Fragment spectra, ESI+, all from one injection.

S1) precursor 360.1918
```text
70.0653 = 73 (C4H8N+)
71.0680 = 4
72.0811 = 5 (C4H10N+)
86.0605 = 11 (C4H8NO+)
89.1084 = 3
98.0604 = 9 (C5H8NO+)
114.0553 = 7 (C5H8NO2+)
120.0795 = 3
126.0559 = 4 (C6H8NO2+)
127.1119 = 5 (C8H15O+)
131.0815 = 9
195.1135 = 3 (C10H15N2O2+ loss of C9H11NO2)
263.1390 = 38 (C14H19N2O3+ loss of C5H7NO)
264.1421 = 6
360.1919 = 100 (C19H26N3O4+ (precursor))
```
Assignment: Composition C19H26N3O4+; not identified further. May be an in-source fragment. Confidence 1.00. tR 320 s.

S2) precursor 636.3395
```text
70.0653 = 50 (C4H8N+)
86.0966 = 12 (C5H12N+)
114.0552 = 8 (C5H8NO2+)
116.0706 = 26 (C5H10NO2+)
120.0810 = 38 (C8H10N+)
131.0816 = 17
136.0757 = 19 (C8H10NO+)
159.0764 = 13 (C6H11N2O3+)
177.0872 = 26 (C6H13N2O4+)
183.1494 = 5 (C10H19N2O+)
211.1434 = 4 (C11H19N2O2+)
213.1232 = 7 (C10H17N2O3+)
233.1284 = 100 (C13H17N2O2+)
233.1651 = 18 (C14H21N2O+)
234.1316 = 15
261.1236 = 34 (C14H17N2O3+)
261.1597 = 10 (C15H21N2O2+)
262.1269 = 7
279.1346 = 16 (C14H19N2O4+)
301.1761 = 9 (C14H25N2O5+)
319.1862 = 78 (C14H27N2O6+)
320.1896 = 10
358.2122 = 4 (C20H28N3O3+)
376.1868 = 72 (C19H26N3O5+)
377.1905 = 11
521.2754 = 10 (C29H37N4O5+ loss of C5H9NO2)
522.2770 = 4
636.3388 = 48 (C34H46N5O7+ (precursor))
```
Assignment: Ion C34H46N5O7+, likely [M+H]+ of C34H45N5O7; structure open. Confidence 1.00. tR 320 s.
Ranked candidates for C34H45N5O7 [M+H]+: CCC(C)C(NC(=O)C(N)Cc1ccccc1)C(=O)N1CCCC1C(=O)NC(Cc1ccc(O)cc1)C(=O)N1CCCC1C(=O)O (in silico): 11%; something else: 89%

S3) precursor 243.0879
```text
86.0602 = 6
103.0542 = 3 (C8H7+ loss of C4H4N4O2)
130.0661 = 5 (C9H8N+ loss of C3H3N3O2)
145.0758 = 8 (C9H9N2+ loss of C3H2N2O2)
170.0711 = 13 (C10H8N3+ loss of C2H3NO2)
172.0870 = 43 (C10H10N3+ loss of C2HNO2)
173.0908 = 5
198.0663 = 46 (C11H8N3O+ loss of CH3NO)
199.0696 = 8
200.0821 = 6 (C11H10N3O+ loss of HNCO)
216.0768 = 9 (C11H10N3O2+ loss of HCN)
243.0876 = 100 (C12H11N4O2+ (precursor))
```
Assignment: lumichrome, C12H10N4O2, [M+H]+, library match (level 2). SMILES Cc1cc2nc3nc(O)nc(O)c3nc2cc1C Regioisomers cannot be ruled out by MS2. tR 321 s.

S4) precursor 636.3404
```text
70.0654 = 48 (C4H8N+)
86.0965 = 10 (C5H12N+)
114.0552 = 10 (C5H8NO2+)
116.0709 = 23 (C5H10NO2+)
120.0809 = 31 (C8H10N+)
131.0817 = 16
136.0760 = 18 (C8H10NO+)
159.0770 = 12 (C6H11N2O3+)
177.0875 = 27 (C6H13N2O4+)
183.1497 = 3
211.1455 = 4 (C11H19N2O2+)
213.1240 = 7 (C10H17N2O3+)
233.1288 = 100 (C13H17N2O2+)
233.1652 = 16 (C14H21N2O+)
234.1318 = 14
261.1237 = 32 (C14H17N2O3+)
261.1589 = 9 (C15H21N2O2+)
262.1265 = 5
279.1343 = 16 (C14H19N2O4+)
301.1762 = 10 (C14H25N2O5+)
319.1865 = 87 (C14H27N2O6+)
320.1898 = 10
358.2138 = 4
376.1869 = 65 (C19H26N3O5+)
377.1897 = 14
521.2763 = 12 (C29H37N4O5+ loss of C5H9NO2)
522.2819 = 4
636.3378 = 47 (C34H46N5O7+ (precursor))
```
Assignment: Ion C34H46N5O7+, likely [M+H]+ of C34H45N5O7; structure open. Confidence 1.00. tR 321 s.
Ranked candidates for C34H45N5O7 [M+H]+: CCC(C)C(NC(=O)C(N)Cc1ccccc1)C(=O)N1CCCC1C(=O)NC(Cc1ccc(O)cc1)C(=O)N1CCCC1C(=O)O (in silico): 11%; something else: 89%

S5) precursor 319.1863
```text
68.0499 = 7 (C4H6N+)
70.0654 = 14 (C4H8N+)
83.0858 = 6 (C6H11+)
86.0603 = 39 (C4H8NO+)
97.1014 = 13 (C7H13+)
98.0603 = 4
113.0711 = 8 (C5H9N2O+)
114.0551 = 70 (C5H8NO2+)
115.0585 = 4
116.0707 = 15 (C5H10NO2+)
125.0962 = 8 (C8H13O+ loss of C6H14N2O5)
131.0815 = 65
132.0843 = 4
144.0654 = 6 (C6H10NO3+ loss of C8H17NO3)
159.0764 = 39 (C6H11N2O3+ loss of C8H16O3)
177.0868 = 100 (C6H13N2O4+ loss of C8H14O2)
178.0902 = 7
273.1811 = 3
301.1758 = 38 (C14H25N2O5+ loss of H2O)
302.1788 = 6
319.1860 = 40 (C14H27N2O6+ (precursor))
```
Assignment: Composition C14H27N2O6+; not identified further. Class: Carboxylic acids and derivatives. Confidence 1.00. tR 322 s.

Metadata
Organism or sample type: Burkholderia cenocepacia
Acquired on: impact II
Sample metadata: medium: M9 minimal medium; genotype: wild type; method: positive mode, impact II; strain: K56-2; extract: C18 SPE
Project: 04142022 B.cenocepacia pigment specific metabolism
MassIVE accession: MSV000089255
